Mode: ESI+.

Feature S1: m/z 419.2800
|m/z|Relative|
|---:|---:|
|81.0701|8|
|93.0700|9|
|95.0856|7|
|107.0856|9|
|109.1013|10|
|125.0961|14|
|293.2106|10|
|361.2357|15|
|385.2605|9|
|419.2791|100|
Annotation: Level 4: C25H39O5+. tR 4.3 min.
Fragment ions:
- 419.2791 precursor
- 361.2357 C22H33O4+ loss of C3H6O
- 293.2106 C18H29O3+
- 109.1013 C8H13+
- 107.0856 C8H11+
- 95.0856 C7H11+
- 93.0700 C7H9+
- 81.0701 C6H9+

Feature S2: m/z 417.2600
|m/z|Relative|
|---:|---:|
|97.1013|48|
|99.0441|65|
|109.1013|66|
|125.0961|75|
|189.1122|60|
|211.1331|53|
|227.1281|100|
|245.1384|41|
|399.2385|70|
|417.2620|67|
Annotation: Composition C23H38NaO5+; not identified further. Another ion of the same compound would help confirm this. Estimated probability 0.93. tR 4.3 min.
Fragment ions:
- 417.2620 precursor
- 245.1384 C12H21O5+
- 227.1281 C12H19O4+
- 211.1331 C12H19O3+
- 189.1122 C9H17O4+
- 109.1013 C8H13+
- 99.0441 C5H7O2+
- 97.1013 C7H13+

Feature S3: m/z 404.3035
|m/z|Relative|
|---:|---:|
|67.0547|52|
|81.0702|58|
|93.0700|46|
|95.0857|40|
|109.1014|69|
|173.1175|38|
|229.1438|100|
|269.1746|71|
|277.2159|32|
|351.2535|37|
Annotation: C21H42NO6+; most likely C21H38O6 as [M+NH4]+. No structure assigned. Estimated probability 0.96. tR 4.6 min.
Fragment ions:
- 351.2535 C21H35O4+ loss of 2 H2O + NH3
- 277.2159 C18H29O2+
- 229.1438 C12H21O4+
- 173.1175 C9H17O3+
- 109.1014 C8H13+
- 95.0857 C7H11+
- 93.0700 C7H9+
- 81.0702 C6H9+
- 67.0547 C5H7+

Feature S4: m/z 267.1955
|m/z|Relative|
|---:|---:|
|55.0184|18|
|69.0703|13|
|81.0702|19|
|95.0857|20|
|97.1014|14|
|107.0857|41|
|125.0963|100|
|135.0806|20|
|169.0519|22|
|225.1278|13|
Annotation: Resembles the [M+H]+ spectrum of FA 18:2;O (m/z 297.2424); the precursor differs by -C2H6. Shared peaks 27, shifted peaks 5. Formula C16H26O3, [M+H]+. Treat the relationship as a lead only. tR 4.8 min.
Fragment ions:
- 135.0806 C9H11O+
- 107.0857 C8H11+
- 97.1014 C7H13+
- 95.0857 C7H11+
- 81.0702 C6H9+
- 69.0703 C5H9+
- 55.0184 C3H3O+

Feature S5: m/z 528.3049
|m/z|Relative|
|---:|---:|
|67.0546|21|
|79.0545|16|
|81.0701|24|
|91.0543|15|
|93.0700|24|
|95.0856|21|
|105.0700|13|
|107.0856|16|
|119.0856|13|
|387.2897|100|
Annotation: Composition C27H47NO7P+; not identified further. Likely class: Glycerophospholipids. Estimated probability 0.99. tR 5.1 min.
Fragment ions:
- 387.2897 C25H39O3+
- 119.0856 C9H11+
- 107.0856 C8H11+
- 105.0700 C8H9+
- 95.0856 C7H11+
- 93.0700 C7H9+
- 91.0543 C7H7+
- 81.0701 C6H9+
- 79.0545 C6H7+
- 67.0546 C5H7+

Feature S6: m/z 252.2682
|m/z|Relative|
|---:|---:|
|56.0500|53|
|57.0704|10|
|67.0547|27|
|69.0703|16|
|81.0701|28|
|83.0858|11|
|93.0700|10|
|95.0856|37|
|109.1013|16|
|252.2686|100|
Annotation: Composition C17H34N+; not identified further. Estimated probability 0.97. tR 5.1 min.
Fragment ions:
- 252.2686 precursor
- 109.1013 C8H13+
- 95.0856 C7H11+
- 93.0700 C7H9+
- 83.0858 C6H11+
- 81.0701 C6H9+
- 69.0703 C5H9+
- 67.0547 C5H7+
- 57.0704 C4H9+
- 56.0500 C3H6N+

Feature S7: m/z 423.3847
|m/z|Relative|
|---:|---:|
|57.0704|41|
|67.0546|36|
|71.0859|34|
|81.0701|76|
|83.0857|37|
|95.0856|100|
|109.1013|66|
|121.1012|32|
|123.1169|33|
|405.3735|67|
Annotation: Composition C27H51O3+; not identified further. Likely class: Fatty Acyls. Estimated probability 0.98. tR 5.8 min.
Fragment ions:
- 405.3735 C27H49O2+ loss of H2O
- 123.1169 C9H15+
- 109.1013 C8H13+
- 95.0856 C7H11+
- 83.0857 C6H11+
- 81.0701 C6H9+
- 71.0859 C5H11+
- 67.0546 C5H7+
- 57.0704 C4H9+

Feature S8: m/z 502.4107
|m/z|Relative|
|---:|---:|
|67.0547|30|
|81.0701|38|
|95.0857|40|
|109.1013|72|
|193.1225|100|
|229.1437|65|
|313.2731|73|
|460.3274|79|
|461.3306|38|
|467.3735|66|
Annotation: C28H56NO6+; most likely C28H52O6 as [M+NH4]+. No structure assigned. Estimated probability 0.99. tR 5.9 min.
Fragment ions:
- 467.3735 C28H51O5+ loss of H2O + NH3
- 313.2731 C19H37O3+
- 229.1437 C12H21O4+
- 193.1225 C12H17O2+
- 109.1013 C8H13+
- 95.0857 C7H11+
- 81.0701 C6H9+
- 67.0547 C5H7+

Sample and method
Source: Homo sapiens
Instrument: Q Exactive
Study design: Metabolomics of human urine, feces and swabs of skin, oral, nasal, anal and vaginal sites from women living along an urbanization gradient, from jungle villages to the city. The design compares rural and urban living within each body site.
Sample: clinical group: healthy; method: C18 positive ESI, Q Exactive; extract: ethanol-water (9:1); material: vagina
Study: Amerindians UrbanizationGradient
